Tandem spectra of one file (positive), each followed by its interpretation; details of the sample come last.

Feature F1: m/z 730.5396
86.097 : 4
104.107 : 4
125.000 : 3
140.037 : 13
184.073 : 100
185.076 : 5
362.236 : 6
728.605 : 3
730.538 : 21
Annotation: PC 32:2, C40H76NO8P, [M+H]+; phosphatidylcholine by its class-specific fragments. RT 1082 s.
Fragment ions: m/z 730.538 C40H77NO8P+ precursor; m/z 184.073 C5H15NO4P+

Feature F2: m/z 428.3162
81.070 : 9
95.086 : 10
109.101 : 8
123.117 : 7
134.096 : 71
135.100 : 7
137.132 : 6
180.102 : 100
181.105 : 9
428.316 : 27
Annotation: C27H42NO3+; most likely C27H41NO3 as [M+H]+. No structure assigned. RT 917 s.
Fragment ions: m/z 428.316 C27H42NO3+ precursor; m/z 180.102 C10H14NO2+; m/z 137.132 C10H17+; m/z 134.096 C9H12N+; m/z 123.117 C9H15+; m/z 109.101 C8H13+; m/z 95.086 C7H11+; m/z 81.070 C6H9+
Candidates for C27H41NO3 [M+H]+, with the chance of each: C=CCCCC1CC(C)CCC(C)CC(C)C(=O)N(C)C(Cc2ccccc2)C(=O)O1 17%; none of these 83%

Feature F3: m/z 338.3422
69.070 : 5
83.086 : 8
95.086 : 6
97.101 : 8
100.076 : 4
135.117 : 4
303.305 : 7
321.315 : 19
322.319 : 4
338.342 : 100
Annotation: C22H44NO+; most likely C22H43NO as [M+H]+. No structure assigned. Class: Fatty Acyls. RT 1007 s.
Fragment ions: m/z 338.342 C22H44NO+ precursor; m/z 321.315 C22H41O+ (NH3 lost); m/z 303.305 C22H39+ (H2O + NH3 lost); m/z 135.117 C10H15+; m/z 100.076 C5H10NO+; m/z 97.101 C7H13+; m/z 95.086 C7H11+; m/z 83.086 C6H11+; m/z 69.070 C5H9+

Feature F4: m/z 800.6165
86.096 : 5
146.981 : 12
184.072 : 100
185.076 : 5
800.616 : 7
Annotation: C45H87NO8P+; most likely C45H86NO8P as [M+H]+. No structure assigned. Class: Glycerophospholipids. RT 1268 s.
Fragment ions: m/z 800.616 C45H87NO8P+ precursor; m/z 184.072 C5H15NO4P+; m/z 86.096 C5H12N+

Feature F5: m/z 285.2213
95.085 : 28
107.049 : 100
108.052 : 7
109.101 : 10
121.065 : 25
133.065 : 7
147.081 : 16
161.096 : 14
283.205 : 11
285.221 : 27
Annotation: The ion is C20H29O+. RT 782 s.
Fragment ions: m/z 285.221 C20H29O+ precursor; m/z 161.096 C11H13O+; m/z 147.081 C10H11O+; m/z 133.065 C9H9O+; m/z 121.065 C8H9O+; m/z 109.101 C8H13+; m/z 107.049 C7H7O+; m/z 95.085 C7H11+

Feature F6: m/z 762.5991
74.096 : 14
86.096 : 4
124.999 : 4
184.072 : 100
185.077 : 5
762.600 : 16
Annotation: [M+H]+ of PC 34:0, C42H84NO8P (rule-based lipid annotation). RT 1267 s.
Fragment ions: m/z 762.600 C42H85NO8P+ precursor; m/z 184.072 C5H15NO4P+; m/z 74.096 C4H12N+

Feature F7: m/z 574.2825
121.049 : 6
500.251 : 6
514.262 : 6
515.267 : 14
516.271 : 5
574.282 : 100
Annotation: No confident match or formula. RT 966 s.

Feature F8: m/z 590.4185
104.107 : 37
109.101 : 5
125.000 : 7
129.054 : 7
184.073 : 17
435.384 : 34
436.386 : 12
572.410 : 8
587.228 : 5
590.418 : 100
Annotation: The ion is C31H61NO7P+. Class: Glycerophospholipids. RT 931 s.
Fragment ions: m/z 590.418 C31H61NO7P+ precursor; m/z 572.410 C31H59NO6P+ (H2O lost); m/z 435.384 C28H51O3+; m/z 184.073 C5H15NO4P+; m/z 129.054 C6H9O3+; m/z 125.000 C2H6O4P+; m/z 109.101 C8H13+; m/z 104.107 C5H14NO+

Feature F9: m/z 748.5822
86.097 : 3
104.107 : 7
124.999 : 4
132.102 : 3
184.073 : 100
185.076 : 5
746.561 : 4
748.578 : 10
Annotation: Fragments are those of a phosphatidylcholine. Mass fits PC 33:0, C41H82NO8P, as [M+H]+. RT 1019 s.
Fragment ions: m/z 748.578 C41H83NO8P+ precursor; m/z 184.073 C5H15NO4P+; m/z 104.107 C5H14NO+

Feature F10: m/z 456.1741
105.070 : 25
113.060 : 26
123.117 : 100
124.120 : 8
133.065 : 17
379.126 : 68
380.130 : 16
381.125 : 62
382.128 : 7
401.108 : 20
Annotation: C22H35BrNO4+; most likely C22H31BrO4 as [M+NH4]+. No structure assigned. RT 806 s.
Fragment ions: m/z 379.126 C20H28BrO2+ (C2H7NO2 lost); m/z 133.065 C9H9O+; m/z 123.117 C9H15+; m/z 113.060 C6H9O2+; m/z 105.070 C8H9+
Candidates for C22H31BrO4 [M+NH4]+, with the chance of each: CC(=O)OC1(C)CCCC(C)(C)C1CC(=O)C(C)=CCCc1coc(Br)c1 22%; none of these 78%

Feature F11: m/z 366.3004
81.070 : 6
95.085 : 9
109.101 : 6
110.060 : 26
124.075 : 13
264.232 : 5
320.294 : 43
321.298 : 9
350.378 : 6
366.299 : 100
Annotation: C22H40NO3+; most likely C22H39NO3 as [M+H]+. No structure assigned. RT 857 s.
Fragment ions: m/z 366.299 C22H40NO3+ precursor; m/z 320.294 C21H38NO+ (CH2O2 lost); m/z 264.232 C17H30NO+; m/z 124.075 C7H10NO+; m/z 110.060 C6H8NO+; m/z 109.101 C8H13+; m/z 95.085 C7H11+; m/z 81.070 C6H9+

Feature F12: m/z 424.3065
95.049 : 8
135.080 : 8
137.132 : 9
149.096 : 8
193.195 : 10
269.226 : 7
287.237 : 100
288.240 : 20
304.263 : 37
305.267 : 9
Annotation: The ion is C24H42NO5+. RT 900 s.
Fragment ions: m/z 304.263 C20H34NO+; m/z 287.237 C20H31O+; m/z 193.195 C14H25+; m/z 149.096 C10H13O+; m/z 137.132 C10H17+; m/z 135.080 C9H11O+; m/z 95.049 C6H7O+

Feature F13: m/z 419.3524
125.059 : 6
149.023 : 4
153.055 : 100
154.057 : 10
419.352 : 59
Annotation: C27H47O3+; most likely C27H46O3 as [M+H]+. No structure assigned. RT 1079 s.
Fragment ions: m/z 419.352 C27H47O3+ precursor; m/z 153.055 C8H9O3+; m/z 125.059 C7H9O2+
Candidates for C27H46O3 [M+H]+, with the chance of each: CCCCCCCCCCCCCCCCCCCCC1=CC(=O)C=C(OC)C1=O (in silico) 8%; COc1c(O)cc(O)cc1CCC(C)CCCC(C)CCCC(C)CCC=C(C)C 4%; none of these 88%

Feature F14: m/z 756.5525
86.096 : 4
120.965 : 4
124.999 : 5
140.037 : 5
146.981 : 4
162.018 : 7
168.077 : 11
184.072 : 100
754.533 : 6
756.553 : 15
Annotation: C42H79NO8P+; most likely C42H78NO8P as [M+H]+. No structure assigned. RT 1301 s.
Fragment ions: m/z 756.553 C42H79NO8P+ precursor; m/z 184.072 C5H15NO4P+; m/z 168.077 C5H15NO3P+; m/z 124.999 C2H6O4P+; m/z 86.096 C5H12N+

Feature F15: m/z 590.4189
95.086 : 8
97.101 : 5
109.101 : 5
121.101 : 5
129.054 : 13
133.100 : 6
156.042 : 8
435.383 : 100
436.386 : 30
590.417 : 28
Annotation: The ion is C31H61NO7P+. Class: Glycerophospholipids. RT 903 s.
Fragment ions: m/z 590.417 C31H61NO7P+ precursor; m/z 435.383 C28H51O3+; m/z 156.042 C3H11NO4P+; m/z 133.100 C10H13+; m/z 129.054 C6H9O3+; m/z 121.101 C9H13+; m/z 109.101 C8H13+; m/z 97.101 C7H13+; m/z 95.086 C7H11+

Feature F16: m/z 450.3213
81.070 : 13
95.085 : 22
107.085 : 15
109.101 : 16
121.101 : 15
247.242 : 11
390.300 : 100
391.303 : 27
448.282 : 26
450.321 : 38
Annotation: The ion is C26H44NO5+. RT 843 s.
Fragment ions: m/z 450.321 C26H44NO5+ precursor; m/z 390.300 C24H40NO3+ (C2H4O2 lost); m/z 247.242 C18H31+; m/z 121.101 C9H13+; m/z 109.101 C8H13+; m/z 107.085 C8H11+; m/z 95.085 C7H11+; m/z 81.070 C6H9+

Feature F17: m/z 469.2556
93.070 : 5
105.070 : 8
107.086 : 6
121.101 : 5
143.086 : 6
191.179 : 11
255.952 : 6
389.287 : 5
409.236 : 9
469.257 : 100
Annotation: C26H38NaO6+; most likely C26H38O6 as [M+Na]+. No structure assigned. RT 790 s.
Fragment ions: m/z 469.257 C26H38NaO6+ precursor; m/z 191.179 C14H23+; m/z 143.086 C11H11+; m/z 121.101 C9H13+; m/z 107.086 C8H11+; m/z 105.070 C8H9+; m/z 93.070 C7H9+

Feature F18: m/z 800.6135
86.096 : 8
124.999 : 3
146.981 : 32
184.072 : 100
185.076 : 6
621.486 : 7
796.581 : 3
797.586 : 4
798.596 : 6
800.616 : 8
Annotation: C45H87NO8P+; most likely C45H86NO8P as [M+H]+. No structure assigned. RT 1299 s.
Fragment ions: m/z 800.616 C45H87NO8P+ precursor; m/z 621.486 C34H70O7P+; m/z 184.072 C5H15NO4P+; m/z 86.096 C5H12N+

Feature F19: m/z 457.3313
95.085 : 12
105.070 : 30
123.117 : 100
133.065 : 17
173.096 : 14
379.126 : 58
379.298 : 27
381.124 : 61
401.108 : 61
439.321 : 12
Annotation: The ion is C29H45O4+. RT 822 s.
Fragment ions: m/z 439.321 C29H43O3+ (H2O lost); m/z 379.298 C27H39O+ (C2H6O3 lost); m/z 173.096 C12H13O+; m/z 133.065 C9H9O+; m/z 123.117 C9H15+; m/z 105.070 C8H9+; m/z 95.085 C7H11+

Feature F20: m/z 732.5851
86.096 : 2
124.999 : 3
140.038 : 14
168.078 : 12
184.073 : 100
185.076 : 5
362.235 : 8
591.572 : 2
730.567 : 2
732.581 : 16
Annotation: [M+H]+ of PC O-33:1, C41H82NO7P (rule-based lipid annotation). Only the total of carbons and double bonds is known. RT 1028 s.
Fragment ions: m/z 732.581 C41H83NO7P+ precursor; m/z 362.235 C21H32NO4+; m/z 184.073 C5H15NO4P+; m/z 168.078 C5H15NO3P+

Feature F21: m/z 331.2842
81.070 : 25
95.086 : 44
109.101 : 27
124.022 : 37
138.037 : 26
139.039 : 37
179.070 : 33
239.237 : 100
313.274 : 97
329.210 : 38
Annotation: C19H39O4+; most likely C19H38O4 as [M+H]+. No structure assigned. RT 838 s.
Fragment ions: m/z 313.274 C19H37O3+ (H2O lost); m/z 239.237 C16H31O+ (C3H8O3 lost); m/z 109.101 C8H13+; m/z 95.086 C7H11+; m/z 81.070 C6H9+
Candidates for C19H38O4 [M+H]+, with the chance of each: 3-[(E)-5-hydroxyhexadec-6-enoxy]propane-1,2-diol, CCCCCCCCCC=CC(O)CCCCOCC(O)CO 7%; Ceratodictyol, CCCCCCCCCCC(O)C=CCCCOCC(O)CO 4%; none of these 89%

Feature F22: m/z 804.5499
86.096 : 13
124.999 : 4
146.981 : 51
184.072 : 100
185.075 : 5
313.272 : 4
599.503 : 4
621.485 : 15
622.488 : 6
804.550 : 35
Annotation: [M+H]+ of PC 38:7, C46H78NO8P. RT 1300 s.
Fragment ions: m/z 804.550 C46H79NO8P+ precursor; m/z 599.503 C39H67O4+; m/z 313.272 C19H37O3+; m/z 184.072 C5H15NO4P+; m/z 124.999 C2H6O4P+; m/z 86.096 C5H12N+

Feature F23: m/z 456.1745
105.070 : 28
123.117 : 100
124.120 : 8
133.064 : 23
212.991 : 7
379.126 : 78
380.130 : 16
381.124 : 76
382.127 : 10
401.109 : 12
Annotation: C22H35BrNO4+; most likely C22H31BrO4 as [M+NH4]+. No structure assigned. RT 830 s.
Fragment ions: m/z 379.126 C20H28BrO2+ (C2H7NO2 lost); m/z 212.991 C9H10BrO+; m/z 133.064 C9H9O+; m/z 123.117 C9H15+; m/z 105.070 C8H9+
Candidates for C22H31BrO4 [M+NH4]+, with the chance of each: CC(=O)OC1(C)CCCC(C)(C)C1CC(=O)C(C)=CCCc1coc(Br)c1 22%; none of these 78%

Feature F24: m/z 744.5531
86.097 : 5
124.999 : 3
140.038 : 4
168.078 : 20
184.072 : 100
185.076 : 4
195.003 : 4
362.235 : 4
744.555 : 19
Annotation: The ion is C41H79NO8P+. Class: Glycerophospholipids. RT 1304 s.
Fragment ions: m/z 744.555 C41H79NO8P+ precursor; m/z 184.072 C5H15NO4P+; m/z 168.078 C5H15NO3P+; m/z 86.097 C5H12N+

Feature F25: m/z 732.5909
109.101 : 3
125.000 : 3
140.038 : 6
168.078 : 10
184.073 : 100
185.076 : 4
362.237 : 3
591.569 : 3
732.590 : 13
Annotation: Lipid: PC O-33:1 (C41H82NO7P, [M+H]+). RT 969 s.
Fragment ions: m/z 732.590 C41H83NO7P+ precursor; m/z 184.073 C5H15NO4P+; m/z 168.078 C5H15NO3P+

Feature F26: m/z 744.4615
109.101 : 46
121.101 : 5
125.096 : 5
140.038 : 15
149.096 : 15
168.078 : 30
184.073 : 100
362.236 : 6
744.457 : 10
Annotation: PC 34:9, C42H66NO8P, [M+H]+; phosphatidylcholine by its class-specific fragments. RT 965 s.
Fragment ions: m/z 744.457 C42H67NO8P+ precursor; m/z 184.073 C5H15NO4P+; m/z 168.078 C5H15NO3P+; m/z 149.096 C10H13O+; m/z 125.096 C8H13O+; m/z 121.101 C9H13+; m/z 109.101 C8H13+

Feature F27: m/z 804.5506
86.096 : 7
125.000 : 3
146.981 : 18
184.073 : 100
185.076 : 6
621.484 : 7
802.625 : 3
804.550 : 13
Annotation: [M+H]+ of PC 38:7, C46H78NO8P. RT 1273 s.
Fragment ions: m/z 804.550 C46H79NO8P+ precursor; m/z 184.073 C5H15NO4P+; m/z 86.096 C5H12N+

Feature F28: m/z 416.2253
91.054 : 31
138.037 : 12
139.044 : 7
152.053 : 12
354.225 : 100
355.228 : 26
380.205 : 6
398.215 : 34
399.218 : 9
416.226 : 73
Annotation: C24H34NO3S+; most likely C24H33NO3S as [M+H]+. No structure assigned. RT 814 s.
Fragment ions: m/z 416.226 C24H34NO3S+ precursor; m/z 398.215 C24H32NO2S+ (H2O lost); m/z 380.205 C24H30NOS+ (2 H2O lost); m/z 354.225 C23H32NS+ (CH2O3 lost); m/z 152.053 C8H10NS+; m/z 138.037 C7H8NS+; m/z 91.054 C7H7+

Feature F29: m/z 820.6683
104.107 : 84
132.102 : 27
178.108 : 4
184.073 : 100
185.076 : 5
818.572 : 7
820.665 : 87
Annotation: Unknown. RT 1081 s.

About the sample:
Species: Dendrilla (sponge)
This injection: extract: dichloromethane-methanol (1:1); setting: Solomon Islands; material: frozen sponge tissue; method: C18 reversed phase, positive ESI, Bruker ImpactII Qq-TOF
Dataset: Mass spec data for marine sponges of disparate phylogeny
